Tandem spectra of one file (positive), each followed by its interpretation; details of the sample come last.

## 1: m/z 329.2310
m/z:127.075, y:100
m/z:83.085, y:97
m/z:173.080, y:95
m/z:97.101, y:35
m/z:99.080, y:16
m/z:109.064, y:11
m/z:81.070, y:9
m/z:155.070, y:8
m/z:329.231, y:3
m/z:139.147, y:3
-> Ion formula C18H33O5+; adduct and structure open. (p = 0.97). Retention 277 s.
Fragment ions: 329.231: C18H33O5+ (precursor); 173.080: C8H13O4+; 155.070: C8H11O3+; 127.075: C7H11O2+; 109.064: C7H9O+; 99.080: C6H11O+; 97.101: C7H13+; 83.085: C6H11+; 81.070: C6H9+

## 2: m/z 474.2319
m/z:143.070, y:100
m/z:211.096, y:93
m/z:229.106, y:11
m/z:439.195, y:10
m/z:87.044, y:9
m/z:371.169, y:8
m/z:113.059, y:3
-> Ion C22H36NO10+, likely [M+NH4]+ of C22H32O10; structure open. Likely class: Carboxylic acids and derivatives. (p = 0.97). Retention 279 s.
Structure candidates for C22H32O10 [M+NH4]+, most likely first: C=C(C)C(=O)OCC(O)COC(=O)C1CCCCC1C(=O)OCC(O)COC(=O)C(=C)C (0.17); C=C(C)C(=O)OCC(O)COC(=O)C1CCC(C(=O)OCC(O)COC(=O)C(=C)C)CC1 (0.12); C=C(C)C(=O)OCC(O)COC(=O)C(=C)CC(C)(C)C(=O)OCC(O)COC(=O)C(=C)C (0.09); something else (0.62)
Fragment ions: 439.195: C22H31O9+ (H2O + NH3 lost); 371.169: C18H27O8+; 229.106: C11H17O5+; 211.096: C11H15O4+; 143.070: C7H11O3+; 87.044: C4H7O2+

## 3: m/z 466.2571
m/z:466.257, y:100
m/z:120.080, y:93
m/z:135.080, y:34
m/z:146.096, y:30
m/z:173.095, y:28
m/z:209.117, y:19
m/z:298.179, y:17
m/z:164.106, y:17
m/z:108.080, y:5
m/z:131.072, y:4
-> Ion formula probably C28H36NO5+. (p = 0.51). Retention 253 s.
Fragment ions: 466.257: C28H36NO5+ (precursor); 298.179: C19H24NO2+; 209.117: C12H17O3+; 173.095: C12H13O+; 164.106: C10H14NO+; 146.096: C10H12N+; 135.080: C9H11O+; 120.080: C8H10N+; 108.080: C7H10N+

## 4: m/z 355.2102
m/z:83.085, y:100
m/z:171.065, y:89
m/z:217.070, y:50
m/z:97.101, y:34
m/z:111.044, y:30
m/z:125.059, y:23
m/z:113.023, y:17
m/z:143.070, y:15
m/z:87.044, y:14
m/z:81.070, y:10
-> Ion formula probably C19H31O6+. (p = 0.86). Retention 318 s.
Fragment ions: 217.070: C9H13O6+; 171.065: C8H11O4+; 143.070: C7H11O3+; 125.059: C7H9O2+; 113.023: C5H5O3+; 111.044: C6H7O2+; 97.101: C7H13+; 87.044: C4H7O2+; 83.085: C6H11+; 81.070: C6H9+

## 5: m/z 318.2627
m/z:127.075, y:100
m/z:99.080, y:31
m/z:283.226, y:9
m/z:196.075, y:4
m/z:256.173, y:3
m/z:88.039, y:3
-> Ion formula probably C17H36NO4+. (p = 0.84). Retention 275 s.
Fragment ions: 283.226: C17H31O3+ (H2O + NH3 lost); 127.075: C7H11O2+; 99.080: C6H11O+

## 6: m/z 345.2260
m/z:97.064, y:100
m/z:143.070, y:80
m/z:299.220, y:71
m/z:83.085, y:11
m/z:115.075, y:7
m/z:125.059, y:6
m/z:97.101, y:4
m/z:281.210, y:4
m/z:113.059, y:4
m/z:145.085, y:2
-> Ion C18H33O6+, likely [M+H]+ of C18H32O6; structure open. (p = 0.95). Retention 239 s.
Fragment ions: 299.220: C17H31O4+ (CH2O2 lost); 281.210: C17H29O3+ (CH2O2 + H2O lost); 143.070: C7H11O3+; 125.059: C7H9O2+; 115.075: C6H11O2+; 113.059: C6H9O2+; 97.101: C7H13+; 97.064: C6H9O+; 83.085: C6H11+

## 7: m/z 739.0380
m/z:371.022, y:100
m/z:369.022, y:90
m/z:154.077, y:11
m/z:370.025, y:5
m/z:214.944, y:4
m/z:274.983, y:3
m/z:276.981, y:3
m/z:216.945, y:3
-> No confident match or formula. Retention 236 s.

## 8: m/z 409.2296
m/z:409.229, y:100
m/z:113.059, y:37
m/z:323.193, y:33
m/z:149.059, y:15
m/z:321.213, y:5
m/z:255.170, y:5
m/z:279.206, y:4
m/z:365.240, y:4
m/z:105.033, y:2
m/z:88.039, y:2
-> Ion C19H34N2NaO6+, likely [M+Na]+ of C19H34N2O6; structure open. (p = 0.91). Retention 272 s.
Fragment ions: 409.229: C19H34N2NaO6+ (precursor); 365.240: C18H34N2NaO4+ (CO2 lost); 323.193: C15H28N2NaO4+ (C4H6O2 lost); 321.213: C16H30N2NaO3+ (C3H4O3 lost); 279.206: C16H27N2O2+; 255.170: C13H23N2O3+; 149.059: C9H9O2+; 113.059: C6H9O2+; 105.033: C7H5O+; 88.039: C3H6NO2+

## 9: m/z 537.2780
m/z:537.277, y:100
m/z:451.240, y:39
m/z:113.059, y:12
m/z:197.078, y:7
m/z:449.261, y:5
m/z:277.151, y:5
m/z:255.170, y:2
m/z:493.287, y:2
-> Ion C25H42N2NaO9+, likely [M+Na]+ of C25H42N2O9; structure open. Likely class: Carboxylic acids and derivatives. (p = 0.94). Retention 289 s.
Fragment ions: 537.277: C25H42N2NaO9+ (precursor); 493.287: C24H42N2NaO7+ (CO2 lost); 451.240: C21H36N2NaO7+ (C4H6O2 lost); 449.261: C22H38N2NaO6+ (C3H4O3 lost); 277.151: C13H22N2NaO3+; 255.170: C13H23N2O3+; 197.078: C8H14NaO4+; 113.059: C6H9O2+

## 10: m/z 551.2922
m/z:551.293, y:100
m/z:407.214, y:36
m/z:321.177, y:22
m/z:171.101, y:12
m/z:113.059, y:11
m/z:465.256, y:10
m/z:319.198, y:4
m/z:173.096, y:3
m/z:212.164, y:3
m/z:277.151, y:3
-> Ion C26H44N2NaO9+, likely [M+Na]+ of C26H44N2O9; structure open. (p = 0.95). Retention 283 s.
Fragment ions: 551.293: C26H44N2NaO9+ (precursor); 465.256: C22H38N2NaO7+ (C4H6O2 lost); 407.214: C19H32N2NaO6+; 321.177: C15H26N2NaO4+; 319.198: C16H28N2NaO3+; 277.151: C13H22N2NaO3+; 212.164: C12H22NO2+; 173.096: C12H13O+; 171.101: C9H15O3+; 113.059: C6H9O2+

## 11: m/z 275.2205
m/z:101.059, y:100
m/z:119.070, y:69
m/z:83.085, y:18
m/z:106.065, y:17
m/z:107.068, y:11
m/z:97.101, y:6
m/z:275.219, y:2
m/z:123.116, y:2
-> Ion formula C15H31O4+; adduct and structure open. (p = 0.96). Retention 272 s.
Fragment ions: 275.219: C15H31O4+ (precursor); 119.070: C5H11O3+; 101.059: C5H9O2+; 97.101: C7H13+; 83.085: C6H11+

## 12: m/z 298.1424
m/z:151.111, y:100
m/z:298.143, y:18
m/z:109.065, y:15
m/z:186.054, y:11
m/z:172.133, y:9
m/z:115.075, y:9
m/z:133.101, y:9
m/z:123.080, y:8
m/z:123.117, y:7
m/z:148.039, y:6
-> Ion formula C18H20NO3+; adduct and structure open. Likely class: Isoindoles and derivatives. (p = 1.00). Retention 283 s.
Fragment ions: 298.143: C18H20NO3+ (precursor); 186.054: C11H8NO2+; 151.111: C10H15O+; 148.039: C8H6NO2+; 133.101: C10H13+; 123.117: C9H15+; 123.080: C8H11O+; 115.075: C6H11O2+; 109.065: C7H9O+

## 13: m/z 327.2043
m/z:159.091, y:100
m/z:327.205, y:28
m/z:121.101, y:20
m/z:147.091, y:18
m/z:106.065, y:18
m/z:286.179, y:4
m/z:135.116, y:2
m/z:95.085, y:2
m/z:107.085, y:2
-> Ion C20H27N2O2+, likely [M+H]+ of C20H26N2O2; structure open. (p = 0.94). Retention 296 s.
Fragment ions: 327.205: C20H27N2O2+ (precursor); 159.091: C10H11N2+; 147.091: C9H11N2+; 121.101: C9H13+; 106.065: C7H8N+

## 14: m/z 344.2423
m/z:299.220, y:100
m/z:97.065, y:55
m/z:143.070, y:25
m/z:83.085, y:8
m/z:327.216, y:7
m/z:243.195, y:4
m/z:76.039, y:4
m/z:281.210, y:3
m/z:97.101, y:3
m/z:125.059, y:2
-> Ion formula probably C18H34NO5+. (p = 0.81). Retention 331 s.
Fragment ions: 327.216: C18H31O5+ (NH3 lost); 299.220: C17H31O4+ (CH3NO lost); 143.070: C7H11O3+; 97.065: C6H9O+; 83.085: C6H11+

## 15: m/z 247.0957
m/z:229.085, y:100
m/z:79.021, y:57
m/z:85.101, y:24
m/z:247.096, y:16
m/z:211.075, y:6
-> Ion C14H15O4+, likely [M+H]+ of C14H14O4; structure open. (p = 0.95). Retention 330 s.
Structure candidates for C14H14O4 [M+H]+, most likely first: Aegelinol, CC1(C)Oc2cc3oc(=O)ccc3cc2CC1O (0.21); Marmesin, CC(C)(O)C1Cc2cc3ccc(=O)oc3cc2O1 (0.04); something else (0.75)
Fragment ions: 247.096: C14H15O4+ (precursor); 229.085: C14H13O3+ (H2O lost); 211.075: C14H11O2+ (2 H2O lost)

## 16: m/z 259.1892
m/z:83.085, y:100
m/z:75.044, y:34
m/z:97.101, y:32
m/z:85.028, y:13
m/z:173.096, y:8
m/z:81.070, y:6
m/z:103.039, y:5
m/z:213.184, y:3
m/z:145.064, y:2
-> Ion C14H27O4+, likely [M+H]+ of C14H26O4; structure open. (p = 0.95). Retention 254 s.
Structure candidates for C14H26O4 [M+H]+, most likely first: Menthyl 2-hydroxypropyl carbonate, CC(O)COC(=O)OC1CC(C)CCC1C(C)C (0.08); CC(C)=CCCC(C)CCOC(=O)C(C)(O)CO (in silico) (0.05); CC1CCC(C(C)C)C(OCC(O)COC=O)C1 (0.04); CC1CCC(C(C)C)C(OC(=O)C(C)(O)CO)C1 (0.04); something else (0.79)
Fragment ions: 103.039: C4H7O3+; 97.101: C7H13+; 85.028: C4H5O2+; 83.085: C6H11+; 81.070: C6H9+; 75.044: C3H7O2+

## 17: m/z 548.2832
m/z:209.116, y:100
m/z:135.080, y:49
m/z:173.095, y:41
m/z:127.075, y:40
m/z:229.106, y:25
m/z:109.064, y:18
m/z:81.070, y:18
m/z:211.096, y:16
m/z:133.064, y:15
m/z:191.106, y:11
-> Ion C29H42NO9+, likely [M+NH4]+ of C29H38O9; structure open. (p = 1.00). Retention 238 s.
Fragment ions: 229.106: C11H17O5+; 211.096: C11H15O4+; 209.116: C12H17O3+; 191.106: C12H15O2+; 173.095: C12H13O+; 135.080: C9H11O+; 133.064: C9H9O+; 127.075: C7H11O2+; 109.064: C7H9O+; 81.070: C6H9+

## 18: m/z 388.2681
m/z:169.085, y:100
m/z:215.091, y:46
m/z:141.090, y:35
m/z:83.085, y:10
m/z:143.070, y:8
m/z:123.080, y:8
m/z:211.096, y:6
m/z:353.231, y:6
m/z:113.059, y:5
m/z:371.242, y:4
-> Ion formula C20H38NO6+; adduct and structure open. (p = 0.90). Retention 255 s.
Fragment ions: 371.242: C20H35O6+ (NH3 lost); 353.231: C20H33O5+ (H2O + NH3 lost); 215.091: C10H15O5+; 211.096: C11H15O4+; 169.085: C9H13O3+; 143.070: C7H11O3+; 141.090: C8H13O2+; 123.080: C8H11O+; 113.059: C6H9O2+; 83.085: C6H11+

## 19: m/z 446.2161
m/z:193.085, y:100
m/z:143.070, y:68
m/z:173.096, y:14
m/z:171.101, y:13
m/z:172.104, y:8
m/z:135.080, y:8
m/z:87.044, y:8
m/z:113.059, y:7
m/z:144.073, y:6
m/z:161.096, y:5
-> Ion C24H32NO7+, likely [M+NH4]+ of C24H28O7; structure open. Likely class: Benzene and substituted derivatives. (p = 0.95). Retention 266 s.
Structure candidates for C24H28O7 [M+NH4]+, most likely first: C=C(C)C(=O)OCC(O)COc1ccc(C(C)(C)c2ccc(OCC(=O)O)cc2)cc1 (in silico) (0.14); something else (0.86)
Fragment ions: 193.085: C11H13O3+; 173.096: C12H13O+; 171.101: C9H15O3+; 161.096: C11H13O+; 143.070: C7H11O3+; 135.080: C9H11O+; 113.059: C6H9O2+; 87.044: C4H7O2+

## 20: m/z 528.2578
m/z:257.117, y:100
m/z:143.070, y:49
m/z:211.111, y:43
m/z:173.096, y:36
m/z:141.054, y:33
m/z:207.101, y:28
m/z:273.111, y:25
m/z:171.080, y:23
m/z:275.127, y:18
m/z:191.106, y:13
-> Ion C29H38NO8+, likely [M+NH4]+ of C29H34O8; structure open. (p = 0.99). Retention 322 s.
Fragment ions: 275.127: C16H19O4+; 273.111: C16H17O4+; 257.117: C16H17O3+; 211.111: C15H15O+; 207.101: C12H15O3+; 191.106: C12H15O2+; 173.096: C12H13O+; 171.080: C12H11O+; 143.070: C7H11O3+; 141.054: C7H9O3+

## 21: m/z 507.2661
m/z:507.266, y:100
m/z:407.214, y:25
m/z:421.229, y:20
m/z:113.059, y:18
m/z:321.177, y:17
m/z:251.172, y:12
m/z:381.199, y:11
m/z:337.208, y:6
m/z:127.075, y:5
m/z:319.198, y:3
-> Ion C24H40N2NaO8+, likely [M+Na]+ of C24H40N2O8; structure open. (p = 0.91). Retention 294 s.
Fragment ions: 507.266: C24H40N2NaO8+ (precursor); 421.229: C20H34N2NaO6+ (C4H6O2 lost); 407.214: C19H32N2NaO6+; 381.199: C17H30N2NaO6+; 337.208: C16H30N2NaO4+; 321.177: C15H26N2NaO4+; 319.198: C16H28N2NaO3+; 251.172: C12H24N2NaO2+; 127.075: C7H11O2+; 113.059: C6H9O2+

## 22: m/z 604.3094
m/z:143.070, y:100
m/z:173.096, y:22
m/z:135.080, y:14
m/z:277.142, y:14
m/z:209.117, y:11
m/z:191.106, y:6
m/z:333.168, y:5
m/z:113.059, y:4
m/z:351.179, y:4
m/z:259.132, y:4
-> Ion C32H46NO10+, likely [M+NH4]+ of C32H42O10; structure open. (p = 0.97). Retention 282 s.
Structure candidates for C32H42O10 [M+NH4]+, most likely first: C=C(C)C(=O)OCC(O)COCC(O)COc1ccc(C(C)(C)c2ccc(OCC(O)COC(=O)C(=C)C)cc2)cc1 (in silico) (0.16); something else (0.84)
Fragment ions: 333.168: C19H25O5+; 277.142: C16H21O4+; 209.117: C12H17O3+; 191.106: C12H15O2+; 173.096: C12H13O+; 143.070: C7H11O3+; 135.080: C9H11O+; 113.059: C6H9O2+

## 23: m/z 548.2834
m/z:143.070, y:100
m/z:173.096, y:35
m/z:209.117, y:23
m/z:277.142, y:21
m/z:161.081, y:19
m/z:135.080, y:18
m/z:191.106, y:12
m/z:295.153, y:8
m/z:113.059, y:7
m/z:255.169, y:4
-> Level 3: related to the [M+NH4]+ ion of {(Propane-2,2-diyl)bis[(4,1-phenylene)oxy]-2-hydroxypropane-3,1-diyl} bis(2-methylprop-2-enoate), C=C(C)C(=O)OCC(O)COc1ccc(C(C)(C)c2ccc(OCC(O)COC(=O)C(=C)C)cc2)cc1, with +H2O (+18.0106 Da). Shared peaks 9, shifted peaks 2. Ion formula C29H42NO9+. The formula is firmer than the structure. Retention 270 s.
Fragment ions: 295.153: C16H23O5+; 277.142: C16H21O4+; 209.117: C12H17O3+; 191.106: C12H15O2+; 173.096: C12H13O+; 161.081: C7H13O4+; 143.070: C7H11O3+; 135.080: C9H11O+

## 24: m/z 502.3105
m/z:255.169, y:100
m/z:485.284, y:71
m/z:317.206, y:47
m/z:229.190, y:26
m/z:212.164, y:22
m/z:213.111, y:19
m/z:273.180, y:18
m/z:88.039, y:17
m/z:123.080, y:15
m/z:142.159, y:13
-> Ion formula C24H44N3O8+; adduct and structure open. (p = 0.94). Retention 281 s.
Fragment ions: 485.284: C24H41N2O8+ (NH3 lost); 317.206: C15H29N2O5+; 273.180: C13H25N2O4+; 255.169: C13H23N2O3+; 229.190: C12H25N2O2+; 213.111: C11H17O4+; 212.164: C12H22NO2+; 142.159: C9H20N+; 123.080: C8H11O+; 88.039: C3H6NO2+

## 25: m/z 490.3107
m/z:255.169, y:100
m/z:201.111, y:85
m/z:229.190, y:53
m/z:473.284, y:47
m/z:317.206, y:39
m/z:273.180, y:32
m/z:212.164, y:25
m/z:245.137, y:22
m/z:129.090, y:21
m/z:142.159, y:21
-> Ion formula probably C23H44N3O8+. Likely class: Carboxylic acids and derivatives. (p = 0.81). Retention 270 s.
Fragment ions: 473.284: C23H41N2O8+ (NH3 lost); 317.206: C15H29N2O5+; 273.180: C13H25N2O4+; 255.169: C13H23N2O3+; 245.137: C12H21O5+; 229.190: C12H25N2O2+; 212.164: C12H22NO2+; 201.111: C10H17O4+; 142.159: C9H20N+; 129.090: C7H13O2+

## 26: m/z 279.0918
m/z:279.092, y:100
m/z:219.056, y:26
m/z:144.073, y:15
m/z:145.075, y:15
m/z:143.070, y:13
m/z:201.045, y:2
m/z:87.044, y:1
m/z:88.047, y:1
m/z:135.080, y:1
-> No confident match or formula. Retention 253 s.

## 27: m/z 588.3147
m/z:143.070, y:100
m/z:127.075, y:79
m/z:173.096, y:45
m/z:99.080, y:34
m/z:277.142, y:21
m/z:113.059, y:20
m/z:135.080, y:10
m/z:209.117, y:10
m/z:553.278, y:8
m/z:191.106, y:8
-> Ion C32H46NO9+, likely [M+NH4]+ of C32H42O9; structure open. (p = 0.99). Retention 299 s.
Fragment ions: 553.278: C32H41O8+ (H2O + NH3 lost); 277.142: C16H21O4+; 209.117: C12H17O3+; 191.106: C12H15O2+; 173.096: C12H13O+; 143.070: C7H11O3+; 135.080: C9H11O+; 127.075: C7H11O2+; 113.059: C6H9O2+; 99.080: C6H11O+

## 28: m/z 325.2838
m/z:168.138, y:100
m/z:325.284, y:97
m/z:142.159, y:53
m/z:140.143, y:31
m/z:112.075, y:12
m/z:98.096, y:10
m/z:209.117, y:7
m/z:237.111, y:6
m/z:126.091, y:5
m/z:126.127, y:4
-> Ion C19H37N2O2+, likely [M+H]+ of C19H36N2O2; structure open. (p = 0.99). Retention 294 s.
Fragment ions: 325.284: C19H37N2O2+ (precursor); 168.138: C10H18NO+; 142.159: C9H20N+; 140.143: C9H18N+; 126.091: C7H12NO+; 112.075: C6H10NO+; 98.096: C6H12N+

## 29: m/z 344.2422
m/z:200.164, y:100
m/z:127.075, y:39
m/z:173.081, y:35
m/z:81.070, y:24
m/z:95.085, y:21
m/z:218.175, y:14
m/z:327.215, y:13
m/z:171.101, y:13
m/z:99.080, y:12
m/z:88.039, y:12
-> Ion formula probably C18H34NO5+. (p = 0.84). Retention 300 s.
Fragment ions: 327.215: C18H31O5+ (NH3 lost); 218.175: C11H24NO3+; 200.164: C11H22NO2+; 173.081: C8H13O4+; 171.101: C9H15O3+; 127.075: C7H11O2+; 99.080: C6H11O+; 95.085: C7H11+; 88.039: C3H6NO2+; 81.070: C6H9+

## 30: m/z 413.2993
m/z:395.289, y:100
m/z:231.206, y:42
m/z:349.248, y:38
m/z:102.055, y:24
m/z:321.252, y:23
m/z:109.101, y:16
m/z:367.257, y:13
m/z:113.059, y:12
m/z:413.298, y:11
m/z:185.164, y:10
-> Ion C22H41N2O5+, likely [M+H]+ of C22H40N2O5; structure open. (p = 0.92). Retention 239 s.
Fragment ions: 413.298: C22H41N2O5+ (precursor); 395.289: C22H39N2O4+ (H2O lost); 367.257: C20H35N2O4+ (C2H6O lost); 349.248: C20H33N2O3+ (C2H8O2 lost); 321.252: C19H33N2O2+ (C3H8O3 lost); 231.206: C12H27N2O2+; 185.164: C10H21N2O+; 113.059: C6H9O2+; 109.101: C8H13+; 102.055: C4H8NO2+

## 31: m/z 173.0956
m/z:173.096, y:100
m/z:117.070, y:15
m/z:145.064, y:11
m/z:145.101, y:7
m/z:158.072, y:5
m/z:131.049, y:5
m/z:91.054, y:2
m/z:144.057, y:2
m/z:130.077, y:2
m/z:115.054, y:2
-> Ion formula C12H13O+; adduct and structure open. May be an in-source fragment. (p = 1.00). Retention 315 s.
Fragment ions: 173.096: C12H13O+ (precursor); 158.072: C11H10O+•; 145.101: C11H13+ (CO lost); 145.064: C10H9O+ (C2H4 lost); 144.057: C10H8O+•; 131.049: C9H7O+ (C3H6 lost); 130.077: C10H10+•; 117.070: C9H9+ (C3H4O lost); 115.054: C9H7+ (C3H6O lost); 91.054: C7H7+ (C5H6O lost)

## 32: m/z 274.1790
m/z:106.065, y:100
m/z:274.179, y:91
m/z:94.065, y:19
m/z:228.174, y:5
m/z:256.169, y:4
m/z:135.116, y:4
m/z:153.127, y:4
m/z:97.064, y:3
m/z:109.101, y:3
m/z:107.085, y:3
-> Ion C17H24NO2+, likely [M+H]+ of C17H23NO2; structure open. (p = 0.86). Retention 271 s.
Fragment ions: 274.179: C17H24NO2+ (precursor); 256.169: C17H22NO+ (H2O lost); 228.174: C16H22N+ (CH2O2 lost); 153.127: C10H17O+; 135.116: C10H15+; 106.065: C7H8N+; 94.065: C6H8N+

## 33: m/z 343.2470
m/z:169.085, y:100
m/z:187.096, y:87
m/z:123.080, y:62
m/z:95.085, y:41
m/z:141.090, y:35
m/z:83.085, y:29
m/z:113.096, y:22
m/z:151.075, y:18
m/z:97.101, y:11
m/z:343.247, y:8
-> Ion formula probably C19H35O5+. (p = 0.81). Retention 278 s.
Structure candidates for C19H34O5 [M+H]+, most likely first: CC(=O)C(C)C(C)(O)C(=O)OCCOC1CC(C)CCC1C(C)C (0.08); CC=CCC(C)C(OC)C(C)C(O)CC1OC(=O)CC(O)C1CC (in silico) (0.03); something else (0.89)
Fragment ions: 343.247: C19H35O5+ (precursor); 187.096: C9H15O4+; 169.085: C9H13O3+; 151.075: C9H11O2+; 141.090: C8H13O2+; 123.080: C8H11O+; 113.096: C7H13O+; 97.101: C7H13+; 95.085: C7H11+; 83.085: C6H11+

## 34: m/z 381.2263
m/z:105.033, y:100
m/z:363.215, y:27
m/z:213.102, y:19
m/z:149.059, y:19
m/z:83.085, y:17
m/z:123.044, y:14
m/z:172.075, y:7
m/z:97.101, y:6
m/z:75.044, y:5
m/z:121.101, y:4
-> Precursor ion composition C21H33O6+; no structure assigned. Retention 276 s.
Fragment ions: 363.215: C21H31O5+ (H2O lost); 149.059: C9H9O2+; 123.044: C7H7O2+; 105.033: C7H5O+; 97.101: C7H13+; 83.085: C6H11+; 75.044: C3H7O2+

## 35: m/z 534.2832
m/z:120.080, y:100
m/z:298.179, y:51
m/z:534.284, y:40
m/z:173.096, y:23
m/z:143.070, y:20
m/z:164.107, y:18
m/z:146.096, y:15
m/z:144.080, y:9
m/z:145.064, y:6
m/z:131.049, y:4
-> Precursor ion composition C32H40NO6+; no structure assigned. Retention 327 s.
Fragment ions: 534.284: C32H40NO6+ (precursor); 298.179: C19H24NO2+; 173.096: C12H13O+; 164.107: C10H14NO+; 146.096: C10H12N+; 145.064: C10H9O+; 144.080: C10H10N+; 143.070: C7H11O3+; 131.049: C9H7O+; 120.080: C8H10N+

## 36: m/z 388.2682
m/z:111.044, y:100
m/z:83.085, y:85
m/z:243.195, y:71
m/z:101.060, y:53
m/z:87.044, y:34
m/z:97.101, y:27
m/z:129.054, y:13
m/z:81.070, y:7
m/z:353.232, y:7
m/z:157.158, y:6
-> Ion formula C20H38NO6+; adduct and structure open. (p = 0.93). Retention 319 s.
Fragment ions: 353.232: C20H33O5+ (H2O + NH3 lost); 243.195: C14H27O3+; 157.158: C10H21O+; 129.054: C6H9O3+; 111.044: C6H7O2+; 101.060: C5H9O2+; 97.101: C7H13+; 87.044: C4H7O2+; 83.085: C6H11+; 81.070: C6H9+

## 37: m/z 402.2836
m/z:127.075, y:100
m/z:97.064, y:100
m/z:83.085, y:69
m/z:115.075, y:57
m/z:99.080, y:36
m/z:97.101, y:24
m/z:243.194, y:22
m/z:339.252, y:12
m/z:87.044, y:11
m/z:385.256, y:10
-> Ion formula probably C21H40NO6+. (p = 0.81). Retention 333 s.
Fragment ions: 385.256: C21H37O6+ (NH3 lost); 339.252: C20H35O4+ (CH5NO2 lost); 243.194: C14H27O3+; 127.075: C7H11O2+; 115.075: C6H11O2+; 99.080: C6H11O+; 97.101: C7H13+; 97.064: C6H9O+; 87.044: C4H7O2+; 83.085: C6H11+

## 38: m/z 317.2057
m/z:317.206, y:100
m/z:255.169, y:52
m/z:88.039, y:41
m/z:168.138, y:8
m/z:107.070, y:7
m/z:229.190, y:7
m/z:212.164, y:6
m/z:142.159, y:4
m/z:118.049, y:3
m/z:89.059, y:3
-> The ion is best explained as C15H29N2O5+. Retention 272 s.
Fragment ions: 317.206: C15H29N2O5+ (precursor); 255.169: C13H23N2O3+ (C2H6O2 lost); 229.190: C12H25N2O2+ (C3H4O3 lost); 212.164: C12H22NO2+; 168.138: C10H18NO+; 142.159: C9H20N+; 118.049: C4H8NO3+; 107.070: C4H11O3+; 89.059: C4H9O2+; 88.039: C3H6NO2+

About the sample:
Species: Homo sapiens
Acquired on: Q Exactive
Study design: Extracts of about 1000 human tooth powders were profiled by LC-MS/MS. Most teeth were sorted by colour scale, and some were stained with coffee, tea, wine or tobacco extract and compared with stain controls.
Material: tooth powder
Clinical group: no disease reported
Method: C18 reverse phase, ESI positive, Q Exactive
Extract: methanol-water (1:1)
Project: phase2 1000 teeth
Keywords: Teeth, Stains
